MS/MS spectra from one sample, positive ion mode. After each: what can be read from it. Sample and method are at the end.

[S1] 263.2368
57.0706 | 143 = C4H9+
67.0549 | 727 = C5H7+ (loss of C13H24O)
69.0705 | 174 = C5H9+ (loss of C13H22O)
79.0548 | 130 = C6H7+ (loss of C12H24O)
81.0704 | 999 = C6H9+ (loss of C12H22O)
83.0861 | 148 = C6H11+ (loss of C12H20O)
93.0703 | 193 = C7H9+ (loss of C11H22O)
95.0859 | 939 = C7H11+ (loss of C11H20O)
107.0858 | 152 = C8H11+ (loss of C10H20O)
109.1015 | 549 = C8H13+ (loss of C10H18O)
119.0857 | 114 = C9H11+ (loss of C9H20O)
121.1014 | 167 = C9H13+ (loss of C9H18O)
123.1170 | 253 = C9H15+ (loss of C9H16O)
133.1012 | 161 = C10H13+ (loss of C8H18O)
137.1325 | 125 = C10H17+ (loss of C8H14O)
147.1168 | 133 = C11H15+ (loss of C7H16O)
245.2263 | 222 = C18H29+ (loss of H2O)
263.2367 | 470 = C18H31O+ precursor
Composition C18H31O+; not identified further. Estimated probability 1.00. It comes off at 10.6 min.

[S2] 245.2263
67.0549 | 253 = C5H7+ (loss of C13H22)
81.0705 | 345 = C6H9+ (loss of C12H20)
91.0547 | 242 = C7H7+ (loss of C11H22)
93.0704 | 281 = C7H9+ (loss of C11H20)
95.0860 | 372 = C7H11+ (loss of C11H18)
105.0702 | 253 = C8H9+ (loss of C10H20)
107.0859 | 232 = C8H11+ (loss of C10H18)
109.1015 | 162 = C8H13+ (loss of C10H16)
119.0858 | 328 = C9H11+ (loss of C9H18)
121.1014 | 289 = C9H13+ (loss of C9H16)
133.1013 | 487 = C10H13+ (loss of C8H16)
135.1170 | 168 = C10H15+ (loss of C8H14)
147.1169 | 397 = C11H15+ (loss of C7H14)
149.1326 | 170 = C11H17+ (loss of C7H12)
161.1325 | 432 = C12H17+ (loss of C6H12)
163.1482 | 219 = C12H19+ (loss of C6H10)
175.1482 | 287 = C13H19+ (loss of C5H10)
245.2263 | 999 = C18H29+ precursor
Composition C18H29+; not identified further. Estimated probability 1.00. It comes off at 10.6 min.

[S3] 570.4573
74.0971 | 38
87.0447 | 39
89.0602 | 999 = C4H9O2+
133.0861 | 461 = C6H13O3+
177.1122 | 116 = C8H17O4+
217.2176 | 28
371.2265 | 34
C29H64NO9+; most likely C29H60O9 as [M+NH4]+. No structure assigned. Likely class: Organooxygen compounds. Estimated probability 0.95. It comes off at 10.6 min.
Chance of each structure for C29H60O9 [M+NH4]+: CCCCCCCCCCCC(C)OCCOCCOCCOCCOCCOCCOCCOCCO, p=26%; CCCCCCCCCCCCCOCCOCCOCCOCCOCCOCCOCCOCCO, p=14%; CCCCCCCCCCC(CC)OCCOCCOCCOCCOCCOCCOCCOCCO (in silico), p=4%; CCCCCCC(CCCCCC)OCCOCCOCCOCCOCCOCCOCCOCCO (in silico), p=3%; none of these, p=53%

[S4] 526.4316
74.0971 | 31
87.0447 | 28
89.0602 | 999
133.0861 | 500
177.1122 | 102
327.2016 | 62 = C14H31O8+ (loss of C13H29N)
C27H60NO8+; most likely C27H56O8 as [M+NH4]+. No structure assigned. Likely class: Organooxygen compounds. Estimated probability 0.98. It comes off at 10.6 min.
Chance of each structure for C27H56O8 [M+NH4]+: CCCCCCCCCCCCCOCCOCCOCCOCCOCCOCCOCCO, p=19%; CCCCCCCCCCCC(C)OCCOCCOCCOCCOCCOCCOCCO (in silico), p=10%; none of these, p=71%

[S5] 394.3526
57.0707 | 33
71.0862 | 31
74.0970 | 21
89.0602 | 999
107.0707 | 87 = C4H11O3+
133.0860 | 419
151.0964 | 69 = C6H15O4+
177.1122 | 81
195.1228 | 531 = C8H19O5+ (loss of C13H29N)
C21H48NO5+; most likely C21H44O5 as [M+NH4]+. No structure assigned. Likely class: Organooxygen compounds. Estimated probability 0.98. It comes off at 10.7 min.
Chance of each structure for C21H44O5 [M+NH4]+: 2-[2-[2-(2-tridecoxyethoxy)ethoxy]ethoxy]ethanol, CCCCCCCCCCCCCOCCOCCOCCOCCO, p=13%; 2-[2-[2-(2-tridecan-7-yloxyethoxy)ethoxy]ethoxy]ethanol, CCCCCCC(CCCCCC)OCCOCCOCCOCCO, p=6%; CCCCCCCCCCCC(C)OCCOCCOCCOCCO (in silico), p=4%; none of these, p=77%

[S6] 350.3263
57.0706 | 44 = C4H9+
71.0859 | 48 = C5H11+
74.0970 | 225
80.9483 | 257
82.9458 | 44
89.0602 | 999
96.0786 | 50
106.1220 | 24
107.0705 | 63 = C4H11O3+
117.0543 | 36
132.0554 | 124
133.0857 | 83
151.0965 | 534 = C6H15O4+ (loss of C13H29N)
222.8580 | 50
Composition C19H44NO4+; not identified further. Estimated probability 0.93. It comes off at 10.7 min.

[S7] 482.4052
57.0706 | 114 = C4H9+
71.0862 | 97 = C5H11+
74.0971 | 135
85.1017 | 57 = C6H13+
89.0602 | 999
107.0703 | 24
133.0861 | 443
177.1121 | 119
195.1224 | 21
239.1492 | 24
283.1754 | 95 = C12H27O7+ (loss of C13H29N)
303.3289 | 27
C25H56NO7+; most likely C25H52O7 as [M+NH4]+. No structure assigned. Likely class: Organooxygen compounds. Estimated probability 0.97. It comes off at 10.7 min.
Chance of each structure for C25H52O7 [M+NH4]+: CCCCCCCCCCCCCOCCOCCOCCOCCOCCOCCO, p=30%; CC(C)CCCCCCCCCCOCCOCCOCCOCCOCCOCCO, p=11%; none of these, p=59%

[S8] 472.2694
57.0708 | 87 = C4H9+
59.9834 | 45
69.0706 | 137 = C5H9+
72.0310 | 47
74.0971 | 542
91.0547 | 999 = C7H7+
106.9461 | 54
111.1172 | 312 = C8H15+
242.8615 | 45
248.1359 | 51
289.1237 | 59
303.3175 | 52
303.3481 | 59
395.1563 | 52
Composition C27H38NO6+; not identified further. Likely class: Benzene and substituted derivatives. Estimated probability 0.95. It comes off at 10.7 min.

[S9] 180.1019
73.0290 | 999 = C3H5O2+ (loss of C7H9N)
92.0976 | 26
108.0811 | 914 = C7H10N+ (loss of C3H4O2)
123.9651 | 27
134.0957 | 43
138.1013 | 45
180.1018 | 593 = C10H14NO2+ precursor
Composition C10H14NO2+; not identified further. Estimated probability 1.00. It comes off at 11.3 min.
Chance of each structure for C10H13NO2 [M+H]+: 3-hydroxy-N-(4-methylphenyl)propanamide, Cc1ccc(NC(=O)CCO)cc1, p=7%; 5-(3-hydroxypropionyl)-2,3-dihydro-1H-pyrrolizine, O=C(CCO)c1ccc2n1CCC2, p=3%; none of these, p=90%

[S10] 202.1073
73.0290 | 999 = C3H5O2+ (loss of C6H11NO2)
84.0813 | 32
130.0863 | 447 = C6H12NO2+ (loss of C3H4O2)
156.1020 | 26
202.1073 | 462 = C9H16NO4+ precursor
Composition C9H16NO4+; not identified further. Estimated probability 0.99. It comes off at 11.3 min.

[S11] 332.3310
54.8956 | 20
58.0658 | 367 = C3H8N+
74.0970 | 46 = C4H12N+
80.9483 | 72
82.9456 | 23
91.0547 | 954 = C7H7+
93.9747 | 21
240.2683 | 370 = C16H34N+ (loss of C7H8)
303.3221 | 40
332.3310 | 999 = C23H42N+ precursor
Benzyl-dimethyl-tetradecylammonium, CCCCCCCCCCCCCC[N+](C)(C)Cc1ccccc1 or a close isomer (C23H42N, [M]+). Estimated probability 0.95. It comes off at 11.4 min.
Chance of each structure for C23H42N [M]+: Benzyl-dimethyl-tetradecylammonium, CCCCCCCCCCCCCC[N+](C)(C)Cc1ccccc1, p=48%; none of these, p=52%

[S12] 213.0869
69.0452 | 33
73.0290 | 999 = C3H5O2+ (loss of C6H8N2O2)
98.9201 | 36
141.0658 | 675 = C6H9N2O2+ (loss of C3H4O2)
169.0397 | 40
213.0874 | 492 = C9H13N2O4+ precursor
C9H13N2O4+; most likely C9H12N2O4 as [M+H]+. No structure assigned. Estimated probability 0.91. It comes off at 11.4 min.

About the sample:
Source given for the study: environmental samples
Mass spectrometer: Q Exactive
Preparation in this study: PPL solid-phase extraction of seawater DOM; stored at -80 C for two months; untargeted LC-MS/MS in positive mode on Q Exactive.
Sample: material: seawater dissolved organic matter (PPL extract); method: LC-MS/MS positive mode, Q Exactive; setting: CTD cast seawater
Title: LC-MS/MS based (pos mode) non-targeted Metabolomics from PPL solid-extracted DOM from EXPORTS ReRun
Keywords: dom, EXPORTS, Marine Metabolomics
Repository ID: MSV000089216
